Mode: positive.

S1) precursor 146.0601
146.061 ... 24 precursor; 131.963 ... 3; 121.966 ... 5; 118.065 ... 100 C8H8N+; 117.056 ... 23; 115.054 ... 3; 115.040 ... 3; 91.054 ... 40 C7H7+; 86.098 ... 3; 85.952 ... 4
Annotation?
Composition C9H8NO+; not identified further. Estimated probability 1.00. RT 144 s.

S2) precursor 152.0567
152.057 ... 100 precursor; 140.068 ... 11; 136.042 ... 12; 135.030 ... 88 C5H3N4O+; 123.006 ... 13; 110.033 ... 36; 107.952 ... 27; 100.024 ... 15; 87.947 ... 11; 82.017 ... 14
What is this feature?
Composition C5H6N5O+; not identified further. Class: Imidazopyrimidines. Estimated probability 0.99. RT 44 s.

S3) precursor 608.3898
608.393 ... 10 precursor; 467.374 ... 6 C28H51O5+; 465.356 ... 7 C28H49O5+; 425.328 ... 5; 185.076 ... 5; 184.073 ... 100; 125.000 ... 34; 97.064 ... 6 C6H9O+; 86.096 ... 31 C5H12N+; 85.028 ... 6 C4H5O2+
Which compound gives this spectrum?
Composition C30H59NO9P+; not identified further. Class: Glycerophospholipids. Estimated probability 0.98. RT 215 s.

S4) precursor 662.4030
521.382 ... 7 C31H53O6+; 503.376 ... 4; 341.304 ... 5 C21H41O3+; 185.077 ... 5; 184.073 ... 100; 125.000 ... 22; 98.984 ... 4; 95.085 ... 4 C7H11+; 86.097 ... 30 C5H12N+; 81.033 ... 7 C5H5O+
Best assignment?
Composition C33H61NO10P+; not identified further. Class: Glycerophospholipids. Estimated probability 0.93. RT 211 s.

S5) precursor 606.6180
606.624 ... 10 precursor; 588.608 ... 11 C40H78NO+; 340.357 ... 27 C22H46NO+; 284.294 ... 9 C18H38NO+; 267.290 ... 17; 266.283 ... 100 C18H36N+; 184.075 ... 38; 124.999 ... 18; 95.087 ... 11 C7H11+; 86.096 ... 16 C5H12N+
Which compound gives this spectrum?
Formula only (level 4): ion C40H80NO2+; adduct uncertain. RT 459 s.

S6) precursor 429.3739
429.373 ... 47 precursor; 205.118 ... 17; 191.142 ... 16 C13H19O+; 165.092 ... 100 C10H13O2+; 163.116 ... 28; 149.099 ... 22; 137.096 ... 25 C9H13O+; 135.112 ... 15; 119.086 ... 49 C9H11+; 107.087 ... 26 C8H11+
Best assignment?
Composition C29H49O2+; not identified further. Estimated probability 0.91. RT 335 s.

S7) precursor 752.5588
361.273 ... 59 C23H37O3+; 184.073 ... 100; 119.086 ... 35 C9H11+; 95.085 ... 33 C7H11+; 93.070 ... 50 C7H9+; 91.054 ... 40 C7H7+; 87.055 ... 28; 86.097 ... 34 C5H12N+; 81.070 ... 50 C6H9+; 79.054 ... 41 C6H7+
What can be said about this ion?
Composition C43H79NO7P+; not identified further. Estimated probability 0.99. RT 434 s.

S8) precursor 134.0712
134.071 ... 100 precursor; 132.077 ... 5; 107.052 ... 4; 106.051 ... 8; 105.043 ... 35 C6H5N2+; 95.051 ... 8; 91.042 ... 14; 79.054 ... 21 C6H7+; 77.041 ... 9; 74.939 ... 5
What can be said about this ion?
Ion C7H8N3+, likely [M+H]+ of C7H7N3; structure open. Estimated probability 0.99. RT 143 s.
Chance of each structure for C7H7N3 [M+H]+: 4-Methyl-1H-benzotriazole, Cc1cccc2n[nH]nc12: 0.31; 1-Methylbenzotriazole, Cn1nnc2ccccc21: 0.05; none of these: 0.64

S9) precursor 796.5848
655.565 ... 52 C43H75O4+; 653.549 ... 55; 184.074 ... 100; 105.070 ... 29 C8H9+; 93.070 ... 38 C7H9+; 91.053 ... 41 C7H7+; 86.097 ... 38 C5H12N+; 85.101 ... 34 C6H13+; 81.070 ... 39 C6H9+; 79.054 ... 45 C6H7+
Identity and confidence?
Composition C45H83NO8P+; not identified further. Estimated probability 0.99. RT 479 s.

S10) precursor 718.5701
718.578 ... 3 precursor; 577.524 ... 8; 185.075 ... 4; 184.073 ... 100; 143.010 ... 3; 124.999 ... 23; 98.984 ... 5 H4O4P+; 86.096 ... 22 C5H12N+; 85.101 ... 3; 81.069 ... 3
Annotation?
Ion C40H81NO7P+, likely [M+H]+ of C40H80NO7P; structure open. Class: Glycerophospholipids. Estimated probability 0.96. RT 386 s.

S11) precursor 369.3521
369.351 ... 34 precursor; 147.118 ... 56; 123.115 ... 27 C9H15+; 119.084 ... 33 C9H11+; 109.099 ... 34; 105.070 ... 63 C8H9+; 95.086 ... 100 C7H11+; 93.069 ... 26 C7H9+; 83.086 ... 30 C6H11+; 81.070 ... 65 C6H9+
Best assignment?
Composition C27H45+; not identified further. Estimated probability 0.98. RT 336 s.

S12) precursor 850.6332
850.635 ... 3 precursor; 848.607 ... 1; 808.003 ... 3; 245.936 ... 2; 185.077 ... 6; 184.074 ... 100; 125.000 ... 13; 104.107 ... 1; 86.097 ... 22 C5H12N+; 83.085 ... 2
Which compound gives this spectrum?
Composition C49H89NO8P+; not identified further. Class: Glycerophospholipids. Estimated probability 0.98. RT 419 s.

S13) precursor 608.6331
608.636 ... 11 precursor; 590.623 ... 9 C40H80NO+; 341.366 ... 4; 340.358 ... 13 C22H46NO+; 282.270 ... 5; 269.305 ... 16; 268.300 ... 100 C18H38N+; 184.076 ... 5; 86.097 ... 5 C5H12N+; 83.085 ... 5 C6H11+
What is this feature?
Ion C40H82NO2+, likely [M+H]+ of C40H81NO2; structure open. Estimated probability 0.71. RT 490 s.
Chance of each structure for C40H81NO2 [M+H]+: N-[(2S,3R)-3-hydroxyoctadecan-2-yl]docosanamide, CCCCCCCCCCCCCCCCCCCCCC(=O)NC(C)C(O)CCCCCCCCCCCCCCC: 0.15; none of these: 0.85

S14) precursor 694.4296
644.392 ... 4 C33H59NO9P+; 504.375 ... 7; 503.372 ... 13 C31H51O5+; 439.340 ... 4 C26H47O5+; 341.305 ... 5 C21H41O3+; 185.078 ... 8; 184.074 ... 100; 125.000 ... 21; 86.097 ... 38 C5H12N+; 81.034 ... 18 C5H5O+
Which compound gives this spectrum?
C34H65NO11P+ fits the precursor and fragments; [M+H]+ of C34H64NO11P. Structure not assigned. RT 209 s.

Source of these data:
Sample origin: Mus musculus
Mass spectrometer: maXis
Material: heart tissue
Health: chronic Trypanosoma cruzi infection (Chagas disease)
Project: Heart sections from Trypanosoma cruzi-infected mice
